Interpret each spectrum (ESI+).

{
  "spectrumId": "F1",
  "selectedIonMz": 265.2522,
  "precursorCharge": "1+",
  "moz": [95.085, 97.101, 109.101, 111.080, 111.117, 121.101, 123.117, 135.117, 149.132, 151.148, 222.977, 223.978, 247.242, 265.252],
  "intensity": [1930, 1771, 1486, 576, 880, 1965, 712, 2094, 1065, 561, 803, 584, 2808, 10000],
  "annotation": ["C7H11+", "C7H13+", "C8H13+", "C7H11O+", "C8H15+", "C9H13+", "C9H15+", "C10H15+", "C11H17+", "C11H19+", "", "", "C18H31+ (H2O lost)", "C18H33O+ (precursor)"]
}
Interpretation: Ion formula C18H33O+; adduct and structure open. It comes off at 24.8 min.

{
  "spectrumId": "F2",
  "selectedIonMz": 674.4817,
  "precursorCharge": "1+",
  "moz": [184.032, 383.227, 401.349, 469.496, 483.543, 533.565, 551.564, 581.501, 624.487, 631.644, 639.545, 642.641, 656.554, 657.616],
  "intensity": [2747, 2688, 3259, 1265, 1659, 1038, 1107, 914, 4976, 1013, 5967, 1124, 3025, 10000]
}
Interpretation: Unassigned. It comes off at 25.3 min.

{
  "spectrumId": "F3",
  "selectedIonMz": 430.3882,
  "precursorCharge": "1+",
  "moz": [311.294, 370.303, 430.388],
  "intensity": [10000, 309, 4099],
  "annotation": ["C20H39O2+", "", "C25H52NO4+ (precursor)"]
}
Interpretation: Ion formula C25H52NO4+; adduct and structure open. It comes off at 26.6 min.

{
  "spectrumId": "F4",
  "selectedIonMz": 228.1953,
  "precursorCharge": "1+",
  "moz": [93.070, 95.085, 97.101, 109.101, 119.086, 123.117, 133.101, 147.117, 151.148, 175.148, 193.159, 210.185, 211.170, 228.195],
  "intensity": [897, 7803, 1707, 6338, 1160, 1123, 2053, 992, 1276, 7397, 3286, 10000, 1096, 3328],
  "annotation": ["C7H9+", "C7H11+", "C7H13+", "C8H13+", "C9H11+", "C9H15+", "C10H13+ (C3H13NO2 lost)", "C11H15+ (C2H11NO2 lost)", "C11H19+ (C2H7NO2 lost)", "C13H19+ (2 H2O + NH3 lost)", "C13H21O+ (H2O + NH3 lost)", "C13H24NO+ (H2O lost)", "C13H23O2+ (NH3 lost)", "C13H26NO2+ (precursor)"]
}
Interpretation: Ion formula C13H26NO2+; adduct and structure open. Class: Fatty Acyls. It comes off at 27.6 min.

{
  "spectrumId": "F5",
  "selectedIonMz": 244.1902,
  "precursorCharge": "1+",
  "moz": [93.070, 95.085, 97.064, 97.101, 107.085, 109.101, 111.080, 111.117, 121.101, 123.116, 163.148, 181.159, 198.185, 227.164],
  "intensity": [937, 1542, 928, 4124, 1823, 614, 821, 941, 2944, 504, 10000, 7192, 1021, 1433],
  "annotation": ["C7H9+", "C7H11+", "C6H9O+", "C7H13+", "C8H11+", "C8H13+", "C7H11O+", "C8H15+", "C9H13+", "C9H15+", "C12H19+ (CH7NO3 lost)", "C12H21O+ (CH5NO2 lost)", "C12H24NO+ (CH2O2 lost)", "C13H23O3+ (NH3 lost)"]
}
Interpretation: Ion formula C13H26NO3+; adduct and structure open. It comes off at 27.9 min.

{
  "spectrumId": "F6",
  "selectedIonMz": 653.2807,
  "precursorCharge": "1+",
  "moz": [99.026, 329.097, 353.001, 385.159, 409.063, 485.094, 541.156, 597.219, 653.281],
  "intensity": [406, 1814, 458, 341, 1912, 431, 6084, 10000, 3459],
  "annotation": ["C2H5F2O2+", "", "", "", "", "C24H16F3N2O6+", "C28H24F3N2O6+", "C32H32F3N2O6+ (C4H8 lost)", "C36H40F3N2O6+ (precursor)"]
}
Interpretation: Formula only (level 4): C36H39F3N2O6, [M+H]+. It comes off at 28.0 min.

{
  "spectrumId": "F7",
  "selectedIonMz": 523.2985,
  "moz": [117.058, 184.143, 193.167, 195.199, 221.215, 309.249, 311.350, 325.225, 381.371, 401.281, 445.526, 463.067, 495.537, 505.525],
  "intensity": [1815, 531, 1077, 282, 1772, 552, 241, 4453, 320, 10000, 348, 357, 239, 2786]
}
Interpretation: Not annotated. It comes off at 29.8 min.

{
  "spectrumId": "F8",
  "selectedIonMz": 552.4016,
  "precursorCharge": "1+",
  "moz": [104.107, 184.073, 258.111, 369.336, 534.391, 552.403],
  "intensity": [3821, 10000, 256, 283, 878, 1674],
  "annotation": ["C5H14NO+", "C5H15NO4P+", "", "", "C28H57NO6P+ (H2O lost)", "C28H59NO7P+ (precursor)"]
}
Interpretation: lysophosphatidylcholine; LPC 20:0; C28H58NO7P; [M+H]+. It comes off at 30.4 min.

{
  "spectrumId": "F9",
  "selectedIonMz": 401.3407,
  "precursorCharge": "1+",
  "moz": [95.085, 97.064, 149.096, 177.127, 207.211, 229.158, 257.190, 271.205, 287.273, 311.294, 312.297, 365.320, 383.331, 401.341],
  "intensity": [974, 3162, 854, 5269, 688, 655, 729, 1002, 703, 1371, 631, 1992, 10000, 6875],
  "annotation": ["C7H11+", "C6H9O+", "C10H13O+", "C12H17O+", "C15H27+", "C16H21O+", "C18H25O+", "C19H27O+", "C21H35+", "", "", "C27H41+ (2 H2O lost)", "C27H43O+ (H2O lost)", "C27H45O2+ (precursor)"]
}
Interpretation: Formula C27H44O2, ion [M+H]+. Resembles 7-alpha-hydroxy-4-cholesten-3-one (C(CCC(C)C1CCC2C3C(O)CC4=CC(=O)CCC4(C)C3CCC12C)C(C)C) but not peak for peak; possibly an isomer. The isomer 7alpha-Hydroxy-4-cholesten-3-one (CC(C)CCCC(C)C1CCC2C3C(O)C=C4CC(=O)CCC4(C)C3CCC12C) fits about as well. It comes off at 30.6 min.

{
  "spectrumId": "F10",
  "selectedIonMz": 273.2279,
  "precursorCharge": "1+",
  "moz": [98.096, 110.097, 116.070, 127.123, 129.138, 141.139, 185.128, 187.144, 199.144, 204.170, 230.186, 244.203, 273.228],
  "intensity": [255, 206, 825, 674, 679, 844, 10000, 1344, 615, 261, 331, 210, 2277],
  "annotation": ["", "", "C5H10NO2+", "C7H15N2+", "C7H17N2+", "C8H17N2+", "C9H17N2O2+ (C4H12N2 lost)", "C9H19N2O2+ (C4H10N2 lost)", "C10H19N2O2+ (C3H10N2 lost)", "", "", "", "C13H29N4O2+ (precursor)"]
}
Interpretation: Ion C13H29N4O2+, likely [M+H]+ of C13H28N4O2; structure open. It comes off at 31.2 min.

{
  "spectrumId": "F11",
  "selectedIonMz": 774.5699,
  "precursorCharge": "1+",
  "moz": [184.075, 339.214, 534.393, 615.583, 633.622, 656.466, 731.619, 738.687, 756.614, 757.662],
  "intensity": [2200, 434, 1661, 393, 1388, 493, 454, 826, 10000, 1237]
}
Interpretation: Unknown. It comes off at 31.4 min.

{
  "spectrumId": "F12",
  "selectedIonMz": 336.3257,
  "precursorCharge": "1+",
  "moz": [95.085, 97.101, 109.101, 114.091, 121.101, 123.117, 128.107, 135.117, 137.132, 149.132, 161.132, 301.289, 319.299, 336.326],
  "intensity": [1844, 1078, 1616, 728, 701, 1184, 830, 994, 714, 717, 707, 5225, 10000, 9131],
  "annotation": ["C7H11+", "C7H13+", "C8H13+", "C6H12NO+", "C9H13+", "C9H15+", "C7H14NO+", "C10H15+", "C10H17+", "C11H17+", "C12H17+", "C22H37+ (H2O + NH3 lost)", "C22H39O+ (NH3 lost)", "C22H42NO+ (precursor)"]
}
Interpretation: Ion formula C22H42NO+; adduct and structure open. It comes off at 31.4 min.

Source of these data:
Organism: Papio anubis
Acquired on: LTQ Orbitrap Velos (Thermo Scientific)
Material: fetal cardiac tissue
Dataset: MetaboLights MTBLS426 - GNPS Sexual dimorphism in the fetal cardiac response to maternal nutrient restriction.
Tags: Papio anubis
